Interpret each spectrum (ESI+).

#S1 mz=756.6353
very strong (70-100%): 236.237 [C16H30N+],264.268 [C18H34N+]. medium (10-30%): 184.074,237.240,265.272. weak (0-10%): 67.055,79.055,81.070,82.066 [C5H8N+],86.097,93.070,95.086,109.102,121.102,146.982,224.237 [C15H30N+],225.244,236.215,252.272,254.247 [C16H32NO+],255.253,264.241,282.278 [C18H36NO+],283.286,558.570,559.576,576.572 [C38H74NO2+ (loss of C6H12O6)],577.585.
[M+H]+ of HexCer 38:1;O2, C44H85NO8 (rule-based lipid annotation). Only the total of carbons and double bonds is known. RT = 432 s

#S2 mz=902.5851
very strong (70-100%): 146.982 [C2H5NaO4P+]. strong (30-70%): 86.096 [C5H12N+]. medium (10-30%): 184.073. weak (0-10%): 57.070 [C4H9+],67.055 [C5H7+],69.071,71.074,71.086 [C5H11+],79.055,81.070 [C6H9+],83.086 [C6H11+],85.102,87.101,90.977,93.071 [C7H9+],95.086 [C7H11+],97.102,107.086,109.101 [C8H13+],121.102,147.987,158.966,226.955,341.311,627.546,650.596,651.544,652.542.
The ion is C49H86NNaO10P+. Another ion of the same compound would help confirm this. RT = 460 s

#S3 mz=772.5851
very strong (70-100%): 198.089 [C6H17NO4P+]. strong (30-70%): 184.073 [C5H15NO4P+]. medium (10-30%): 86.097 [C5H12N+],139.017. weak (0-10%): 52.946,60.082,62.070,77.102,90.977,158.964,182.876,185.078,199.094,226.954,594.175.
The ion is C43H83NO8P+. Likely class: Glycerophospholipids. RT = 416 s

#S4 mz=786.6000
very strong (70-100%): 184.073 [C5H15NO4P+]. medium (10-30%): 86.096 [C5H12N+],124.087. weak (0-10%): 60.081,104.108,125.000 [C2H6O4P+],125.072,125.090,126.102,185.077.
[M+H]+ of PC 36:2, C44H84NO8P (rule-based lipid annotation). Only the total of carbons and double bonds is known. RT = 436 s

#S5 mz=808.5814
very strong (70-100%): 146.982 [C2H5NaO4P+],184.073. strong (30-70%): 86.096 [C5H12N+]. medium (10-30%): 625.512. weak (0-10%): 57.070 [C4H9+],67.054 [C5H7+],69.070,71.073,71.086 [C5H11+],81.070 [C6H9+],83.086,85.101,87.100,95.085 [C7H11+],97.101,104.107,109.101,123.117,125.000,147.985,185.077,465.237,603.531,604.532,626.518,749.505 [C41H75NaO8P+ (loss of C3H9N)],750.506,808.585 [C44H84NNaO8P+ precursor].
Tentative composition C44H84NNaO8P+. RT = 462 s

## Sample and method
Source: Homo sapiens
Acquired on: Q Exactive
Preparation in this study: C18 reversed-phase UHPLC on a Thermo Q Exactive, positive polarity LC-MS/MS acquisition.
Material: blood plasma
Method: C18 RP-UHPLC, positive mode, Q Exactive
Project: ONR HumanStudy
MassIVE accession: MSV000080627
